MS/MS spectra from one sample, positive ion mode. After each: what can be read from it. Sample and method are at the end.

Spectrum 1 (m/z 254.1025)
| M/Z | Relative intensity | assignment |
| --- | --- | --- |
| 154.0498 | 100 | C7H8NO3+ (loss of C5H8O2) |
| 140.0341 | 89 | C6H6NO3+ (loss of C6H10O2) |
| 101.0598 | 34 | C5H9O2+ (loss of C7H7NO3) |
| 236.1290 | 12 |  |
| 55.0547 | 11 | C4H7+ (loss of C8H9NO5) |
| 254.1010 | 10 | C12H16NO5+ precursor |
| 112.0392 | 8 | C5H6NO2+ (loss of C7H10O3) |
| 55.9989 | 5 |  |
Which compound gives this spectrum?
Ion formula probably C12H16NO5+. It comes off at 1.0 min.

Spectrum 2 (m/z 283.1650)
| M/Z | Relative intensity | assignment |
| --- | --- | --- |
| 283.1649 | 100 | C14H23N2O4+ precursor |
| 183.1127 | 21 | C9H15N2O2+ (loss of C5H8O2) |
| 83.0604 | 17 | C4H7N2+ |
| 101.0596 | 6 | C5H9O2+ (loss of C9H14N2O2) |
| 55.0546 | 6 | C4H7+ |
| 83.0494 | 2 | C5H7O+ |
| 183.9591 | 1 |  |
What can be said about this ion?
Ion formula probably C14H23N2O4+. It comes off at 1.0 min.
Possible structures for C14H23N2O4 [M]+ (probability): Cc1n(CCCCC(=O)O)cc[n+]1CCCCC(=O)O (in silico) (0.16) | something else (0.84)

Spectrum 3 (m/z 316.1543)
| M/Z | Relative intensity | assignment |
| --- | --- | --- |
| 316.1545 | 100 | C18H22NO4+ precursor |
| 216.1022 | 38 | C13H14NO2+ (loss of C5H8O2) |
| 285.1354 | 9 | C17H19NO3+• |
| 216.1223 | 8 | C10H18NO4+ (loss of C8H4) |
| 101.0597 | 8 | C5H9O2+ |
| 55.0547 | 7 | C4H7+ |
| 185.0836 | 6 | C12H11NO+• |
| 53.0044 | 3 |  |
Best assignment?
Composition C18H22NO4+; not identified further. It comes off at 1.4 min.

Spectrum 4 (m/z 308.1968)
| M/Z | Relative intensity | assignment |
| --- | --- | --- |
| 84.0809 | 100 | C5H10N+ |
| 176.0706 | 38 | C10H10NO2+ (loss of C6H16N2O) |
| 263.1404 | 17 |  |
| 308.1971 | 10 | C16H26N3O3+ precursor |
| 171.1495 | 7 | C9H19N2O+ (loss of C7H7NO2) |
| 88.0761 | 6 | C4H10NO+ |
| 175.8507 | 4 |  |
Best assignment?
Composition C16H26N3O3+; not identified further. It comes off at 2.1 min.

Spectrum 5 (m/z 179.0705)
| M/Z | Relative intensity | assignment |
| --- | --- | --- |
| 179.0706 | 100 | C10H11O3+ precursor |
| 123.0440 | 29 | C7H7O2+ (loss of C3H4O) |
| 161.0602 | 12 | C10H9O2+ (loss of H2O) |
| 119.0495 | 11 | C8H7O+ (loss of C2H4O2) |
| 137.0600 | 4 | C8H9O2+ (loss of C2H2O) |
| 155.9750 | 4 |  |
| 151.0758 | 3 | C9H11O2+ (loss of CO) |
| 156.9702 | 3 |  |
| 91.0546 | 3 | C7H7+ (loss of C3H4O3) |
| 58.0656 | 3 |  |
| 133.0648 | 3 | C9H9O+ (loss of CH2O2) |
| 127.9953 | 2 |  |
| 72.9190 | 2 |  |
| 128.8409 | 2 |  |
| 66.0808 | 2 |  |
Annotation?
Ion C10H11O3+, likely [M+H]+ of C10H10O3; structure open. It comes off at 2.2 min.
Possible structures for C10H10O3 [M+H]+ (probability): 5,6-dihydroxy-2-methyl-2,3-dihydroinden-1-one, CC1Cc2cc(O)c(O)cc2C1=O (0.17) | 3-(3,4-dihydroxyphenyl)-2-methylprop-2-enal, CC(C=O)=Cc1ccc(O)c(O)c1 (0.04) | 6,7-dihydroxy-3,4-dihydro-2H-naphthalen-1-one, O=C1CCCc2cc(O)c(O)cc21 (0.03) | something else (0.76)

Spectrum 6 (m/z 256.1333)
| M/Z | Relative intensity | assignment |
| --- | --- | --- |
| 256.1328 | 100 | C16H18NO2+ precursor |
| 156.0807 | 87 | C11H10N+ (loss of C5H8O2) |
| 101.0597 | 28 | C5H9O2+ (loss of C11H9N) |
| 232.9282 | 23 |  |
| 140.0680 | 9 |  |
| 55.0547 | 9 | C4H7+ |
| 83.0491 | 7 | C5H7O+ (loss of C11H11NO) |
| 75.9382 | 4 |  |
| 107.0471 | 4 |  |
| 59.9589 | 4 |  |
Best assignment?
Ion C16H18NO2+, likely [M]+ of C16H18NO2; structure open. Class: Pyridines and derivatives. It comes off at 2.4 min.
Possible structures for C16H18NO2 [M]+ (probability): O=C(O)CCCC[n+]1ccc(-c2ccccc2)cc1 (in silico) (0.18) | O=C(O)CCCC[n+]1cccc(-c2ccccc2)c1 (in silico) (0.03) | something else (0.79)

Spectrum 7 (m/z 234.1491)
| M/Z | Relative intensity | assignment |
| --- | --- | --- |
| 234.1491 | 100 | C14H20NO2+ precursor |
| 192.1379 | 33 | C12H18NO+ (loss of C2H2O) |
| 148.0755 | 25 | C9H10NO+ (loss of C5H10O) |
| 216.1387 | 15 | C14H18NO+ (loss of H2O) |
| 176.1069 | 10 | C11H14NO+ (loss of C3H6O) |
| 84.9599 | 7 |  |
| 64.9977 | 7 |  |
| 149.9520 | 7 |  |
| 225.2552 | 6 |  |
| 83.9310 | 6 |  |
| 213.8136 | 6 |  |
What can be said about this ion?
Composition C14H20NO2+; not identified further. It comes off at 2.5 min.

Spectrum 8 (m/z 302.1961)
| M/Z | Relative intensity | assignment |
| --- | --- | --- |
| 302.1960 | 100 | C15H28NO5+ precursor |
| 112.0756 | 66 | C6H10NO+ (loss of C9H18O4) |
| 140.0706 | 59 | C7H10NO2+ (loss of C8H18O3) |
| 266.1748 | 35 | C15H24NO3+ (loss of 2 H2O) |
| 101.0595 | 18 | C5H9O2+ |
| 184.1340 | 15 | C10H18NO2+ (loss of C5H10O3) |
| 100.0760 | 14 | C5H10NO+ |
| 84.0812 | 12 | C5H10N+ |
| 238.1802 | 9 | C14H24NO2+ (loss of CH2O2 + H2O) |
| 55.0549 | 9 | C4H7+ |
| 166.1234 | 8 | C10H16NO+ (loss of C5H12O4) |
| 149.0967 | 4 | C10H13O+ (loss of C5H15NO4) |
| 118.0869 | 3 | C5H12NO2+ (loss of C10H16O3) |
| 293.3434 | 3 |  |
| 267.1795 | 3 |  |
| 260.9015 | 3 |  |
| 141.0242 | 2 |  |
| 121.1014 | 2 |  |
Best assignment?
Ion C15H28NO5+, likely [M+H]+ of C15H27NO5; structure open. Class: Fatty Acyls. It comes off at 2.6 min.

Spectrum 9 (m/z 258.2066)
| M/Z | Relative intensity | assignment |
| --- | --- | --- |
| 258.2061 | 100 | C14H28NO3+ precursor |
| 240.1956 | 49 | C14H26NO2+ (loss of H2O) |
| 222.1851 | 10 | C14H24NO+ (loss of 2 H2O) |
| 241.1990 | 5 |  |
| 70.0654 | 4 | C4H8N+ (loss of C10H20O3) |
| 95.0856 | 3 | C7H11+ (loss of C7H17NO3) |
Best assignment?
Ion C14H28NO3+, likely [M+H]+ of C14H27NO3; structure open. It comes off at 2.6 min.
Possible structures for C14H27NO3 [M+H]+ (probability): CC1NC(CCCCCCCC(=O)O)CCC1O (0.21) | something else (0.79)

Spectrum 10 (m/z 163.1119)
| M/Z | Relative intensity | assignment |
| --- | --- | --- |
| 163.1117 | 100 | C11H15O+ precursor |
| 135.1168 | 40 | C10H15+ (loss of CO) |
| 119.0855 | 31 | C9H11+ (loss of C2H4O) |
| 93.0700 | 26 | C7H9+ (loss of C4H6O) |
| 107.0855 | 19 | C8H11+ (loss of C3H4O) |
| 79.0544 | 18 | C6H7+ (loss of C5H8O) |
| 145.1012 | 15 | C11H13+ (loss of H2O) |
| 81.0700 | 9 | C6H9+ (loss of C5H6O) |
| 91.0544 | 6 | C7H7+ (loss of C4H8O) |
| 139.9824 | 6 |  |
| 121.1013 | 5 | C9H13+ (loss of C2H2O) |
| 67.0545 | 5 | C5H7+ (loss of C6H8O) |
| 117.0699 | 4 | C9H9+ (loss of C2H6O) |
| 136.1201 | 4 |  |
| 105.0696 | 2 | C8H9+ (loss of C3H6O) |
| 121.0647 | 2 | C8H9O+ (loss of C3H6) |
| 97.0649 | 2 | C6H9O+ (loss of C5H6) |
| 116.9660 | 2 |  |
| 135.0807 | 2 | C9H11O+ (loss of C2H4) |
| 140.0298 | 2 |  |
What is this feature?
Composition C11H15O+; not identified further. It comes off at 2.7 min.

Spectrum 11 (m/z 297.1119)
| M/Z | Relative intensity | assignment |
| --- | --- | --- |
| 297.1115 | 100 | C18H17O4+ precursor |
| 123.0439 | 81 | C7H7O2+ (loss of C11H10O2) |
| 279.1015 | 60 | C18H15O3+ (loss of H2O) |
| 187.0752 | 42 | C12H11O2+ (loss of C6H6O2) |
| 149.0597 | 28 | C9H9O2+ (loss of C9H8O2) |
| 145.0644 | 20 | C10H9O+ (loss of C8H8O3) |
| 161.0598 | 16 | C10H9O2+ (loss of C8H8O2) |
| 255.1018 | 5 | C16H15O3+ (loss of C2H2O) |
| 280.1041 | 4 |  |
| 237.0911 | 4 | C16H13O2+ (loss of C2H4O2) |
| 170.0762 | 3 |  |
| 251.1072 | 3 |  |
| 227.1069 | 3 |  |
| 67.9158 | 3 |  |
What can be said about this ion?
Composition C18H17O4+; not identified further. It comes off at 2.7 min.

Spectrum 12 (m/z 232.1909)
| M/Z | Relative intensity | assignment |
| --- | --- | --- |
| 232.1908 | 100 | C12H26NO3+ precursor |
| 112.0756 | 48 | C6H10NO+ (loss of C6H16O2) |
| 214.1799 | 37 | C12H24NO2+ (loss of H2O) |
| 84.0810 | 23 | C5H10N+ (loss of C7H16O3) |
| 114.1279 | 22 | C7H16N+ (loss of C5H10O3) |
| 196.1698 | 20 | C12H22NO+ (loss of 2 H2O) |
| 101.0597 | 10 | C5H9O2+ (loss of C7H17NO) |
| 55.0547 | 10 | C4H7+ (loss of C8H19NO3) |
| 100.0754 | 7 | C5H10NO+ (loss of C7H16O2) |
| 130.0858 | 7 | C6H12NO2+ (loss of C6H14O) |
| 189.0143 | 4 |  |
What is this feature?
Ion C12H26NO3+, likely [M+H]+ of C12H25NO3; structure open. It comes off at 2.7 min.

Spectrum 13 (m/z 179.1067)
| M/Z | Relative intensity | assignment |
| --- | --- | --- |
| 119.0855 | 100 | C9H11+ (loss of C2H4O2) |
| 133.1011 | 33 | C10H13+ (loss of CH2O2) |
| 179.1066 | 26 | C11H15O2+ precursor |
| 91.0542 | 23 | C7H7+ (loss of C4H8O2) |
| 161.0961 | 15 | C11H13O+ (loss of H2O) |
| 137.0960 | 15 | C9H13O+ (loss of C2H2O) |
| 105.0698 | 8 | C8H9+ (loss of C3H6O2) |
| 120.0889 | 5 |  |
| 117.0698 | 4 | C9H9+ (loss of C2H6O2) |
| 135.0807 | 3 | C9H11O+ (loss of C2H4O) |
Best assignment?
Level 3: related to the [M+H-H2O]+ ion of 3-hydroxy-4,6-nonadienoic acid, CCC=CC=CC(O)CC(=O)O, with +C2H2 (+26.0157 Da). That gives C11H15O2+. Probably C2H2 more (two carbons and a double bond); the site is not known. The scaffold is a hypothesis. It comes off at 2.7 min.

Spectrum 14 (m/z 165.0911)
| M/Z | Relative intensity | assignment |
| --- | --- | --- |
| 119.0856 | 100 | C9H11+ (loss of CH2O2) |
| 91.0541 | 31 | C7H7+ (loss of C3H6O2) |
| 137.0962 | 27 | C9H13O+ (loss of CO) |
| 142.9671 | 24 |  |
| 165.0913 | 19 | C10H13O2+ precursor |
| 120.0807 | 8 |  |
| 147.0804 | 5 | C10H11O+ (loss of H2O) |
| 93.0699 | 4 | C7H9+ (loss of C3H4O2) |
| 120.0887 | 4 |  |
Best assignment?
Composition C10H13O2+; not identified further. It comes off at 2.7 min.

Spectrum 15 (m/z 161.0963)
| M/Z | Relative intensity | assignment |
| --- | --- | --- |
| 161.0961 | 100 | C11H13O+ precursor |
| 91.0542 | 56 | C7H7+ (loss of C4H6O) |
| 119.0855 | 44 | C9H11+ (loss of C2H2O) |
| 133.1012 | 34 | C10H13+ (loss of CO) |
| 105.0699 | 31 | C8H9+ (loss of C3H4O) |
| 117.0698 | 27 | C9H9+ (loss of C2H4O) |
| 143.0855 | 13 | C11H11+ (loss of H2O) |
| 67.0546 | 7 | C5H7+ (loss of C6H6O) |
| 133.0645 | 5 | C9H9O+ (loss of C2H4) |
| 79.0543 | 5 | C6H7+ (loss of C5H6O) |
| 128.0619 | 5 |  |
| 131.0857 | 2 | C10H11+ (loss of CH2O) |
| 55.0184 | 2 | C3H3O+ (loss of C8H10) |
| 84.9599 | 2 |  |
| 119.0488 | 2 |  |
| 115.0536 | 2 |  |
| 93.0697 | 2 |  |
Annotation?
Composition C11H13O+; not identified further. It comes off at 2.7 min.

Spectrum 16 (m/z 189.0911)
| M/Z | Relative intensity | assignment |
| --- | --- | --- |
| 161.0961 | 100 | C11H13O+ (loss of CO) |
| 189.0909 | 76 | C12H13O2+ precursor |
| 143.0854 | 30 | C11H11+ (loss of CH2O2) |
| 133.1007 | 19 | C10H13+ (loss of C2O2) |
| 91.0543 | 16 | C7H7+ (loss of C5H6O2) |
| 171.0806 | 15 | C12H11O+ (loss of H2O) |
| 105.0697 | 11 | C8H9+ (loss of C4H4O2) |
| 147.0804 | 10 | C10H11O+ (loss of C2H2O) |
| 117.0699 | 10 | C9H9+ (loss of C3H4O2) |
| 133.0649 | 10 | C9H9O+ (loss of C3H4O) |
| 162.0552 | 4 |  |
| 145.1015 | 4 | C11H13+ (loss of CO2) |
| 162.0995 | 4 |  |
Identity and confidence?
Composition C12H13O2+; not identified further. It comes off at 2.7 min.
Possible structures for C12H14O3 [M+H-H2O]+ (probability): 7-(5-oxocyclopenten-1-yl)hept-5-ynoic acid, O=C(O)CCCC#CCC1=CCCC1=O (0.07) | 9-butylidene-8,10-dioxatricyclo[4.3.1.01,6]dec-4-en-7-one, CCCC=C1OC(=O)C23C=CCCC12O3 (0.03) | something else (0.90)

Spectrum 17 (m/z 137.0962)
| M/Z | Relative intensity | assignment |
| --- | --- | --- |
| 137.0961 | 100 | C9H13O+ precursor |
| 119.0856 | 18 | C9H11+ (loss of H2O) |
| 91.0543 | 18 | C7H7+ (loss of C2H6O) |
| 93.0700 | 7 | C7H9+ (loss of C2H4O) |
| 67.0546 | 7 | C5H7+ (loss of C4H6O) |
| 95.0858 | 6 | C7H11+ (loss of C2H2O) |
| 109.1015 | 5 | C8H13+ (loss of CO) |
| 114.9708 | 3 |  |
| 95.0490 | 3 | C6H7O+ (loss of C3H6) |
| 109.0648 | 2 | C7H9O+ (loss of C2H4) |
| 81.0700 | 1 | C6H9+ (loss of C3H4O) |
| 96.0443 | 1 |  |
| 120.0888 | 1 |  |
| 79.0545 | 1 | C6H7+ (loss of C3H6O) |
| 55.0182 | 1 | C3H3O+ (loss of C6H10) |
| 69.0339 | 1 | C4H5O+ (loss of C5H8) |
| 61.9755 | 1 |  |
What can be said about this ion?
Composition C9H13O+; not identified further. It comes off at 2.7 min.

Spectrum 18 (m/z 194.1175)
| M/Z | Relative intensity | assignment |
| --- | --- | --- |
| 194.1174 | 100 | C11H16NO2+ precursor |
| 135.0439 | 60 | C8H7O2+ (loss of C3H9N) |
| 58.0656 | 19 | C3H8N+ (loss of C8H8O2) |
| 133.1010 | 14 | C10H13+ (loss of CH3NO2) |
| 94.0650 | 11 | C6H8N+ (loss of C5H8O2) |
| 71.9522 | 6 |  |
| 101.0602 | 2 |  |
| 111.9680 | 2 |  |
| 107.0492 | 2 |  |
Identity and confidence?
Composition C11H16NO2+; not identified further. It comes off at 2.7 min.
Possible structures for C11H16NO2 [M]+ (probability): (4-carboxyphenyl)methyl-trimethylazanium, C[N+](C)(C)Cc1ccc(C(=O)O)cc1 (0.18) | (3-carboxyphenyl)methyl-trimethylazanium, C[N+](C)(C)Cc1cccc(C(=O)O)c1 (0.04) | something else (0.78)

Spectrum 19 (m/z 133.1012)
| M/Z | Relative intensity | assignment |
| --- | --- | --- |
| 133.1011 | 100 | C10H13+ precursor |
| 105.0699 | 85 | C8H9+ (loss of C2H4) |
| 91.0543 | 85 | C7H7+ (loss of C3H6) |
| 67.0542 | 11 | C5H7+ (loss of C5H6) |
| 79.0544 | 11 | C6H7+ (loss of C4H6) |
| 55.0547 | 7 | C4H7+ (loss of C6H6) |
| 131.0853 | 6 |  |
| 92.0574 | 6 |  |
| 106.0731 | 3 |  |
| 86.0965 | 3 |  |
Identity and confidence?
Composition C10H13+; not identified further. It comes off at 2.8 min.

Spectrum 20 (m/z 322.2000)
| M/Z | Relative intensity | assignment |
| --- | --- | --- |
| 322.2013 | 100 | C18H28NO4+ precursor |
| 204.1382 | 31 | C13H18NO+ (loss of C5H10O3) |
| 222.1485 | 30 | C13H20NO2+ (loss of C5H8O2) |
| 55.0548 | 13 | C4H7+ |
| 101.0597 | 13 | C5H9O2+ |
| 83.0493 | 6 | C5H7O+ |
| 273.3197 | 4 |  |
| 233.2296 | 3 |  |
Identity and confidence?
Composition C18H28NO4+; not identified further. It comes off at 2.8 min.

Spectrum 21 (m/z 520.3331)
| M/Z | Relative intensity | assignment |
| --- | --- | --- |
| 89.0597 | 100 | C4H9O2+ (*CCOCCO) |
| 133.0858 | 53 | C6H13O3+ (*CCOCCOCCO) |
| 177.1133 | 16 |  |
| 419.4397 | 4 |  |
| 188.7850 | 3 |  |
Best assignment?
C22H46O12, seen as [M+NH4]+; assigned to undecaethylene glycol, OCCOCCOCCOCCOCCOCCOCCOCCOCCOCCOCCO. Class: Organooxygen compounds. It comes off at 2.9 min.
Possible structures for C22H46O12 [M+NH4]+ (probability): undecaethylene glycol, OCCOCCOCCOCCOCCOCCOCCOCCOCCOCCOCCO (0.95) | something else (0.05)

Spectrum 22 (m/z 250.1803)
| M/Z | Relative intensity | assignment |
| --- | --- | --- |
| 250.1797 | 100 | C15H24NO2+ precursor |
| 150.1278 | 75 | C10H16N+ (loss of C5H8O2) |
| 101.0597 | 26 | C5H9O2+ (loss of C10H15N) |
| 55.0547 | 7 | C4H7+ (loss of C11H17NO2) |
| 83.0493 | 5 | C5H7O+ (loss of C10H17NO) |
| 222.1119 | 5 |  |
| 166.0495 | 4 |  |
Annotation?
Composition C15H24NO2+; not identified further. It comes off at 2.9 min.

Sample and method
Species: Rattus norvegicus
Instrument: Q Exactive
Study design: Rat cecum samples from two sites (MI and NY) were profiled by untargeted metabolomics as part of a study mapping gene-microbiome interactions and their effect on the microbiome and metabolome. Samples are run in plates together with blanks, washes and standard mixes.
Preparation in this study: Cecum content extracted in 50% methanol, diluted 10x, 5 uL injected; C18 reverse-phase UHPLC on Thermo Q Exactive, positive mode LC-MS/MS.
Sample metadata: setting: site MI; extract: 50% MeOH; material: cecum; method: C18 reverse phase, positive mode, Q Exactive
Project: CMI - SEED - Cecum Metabolomics
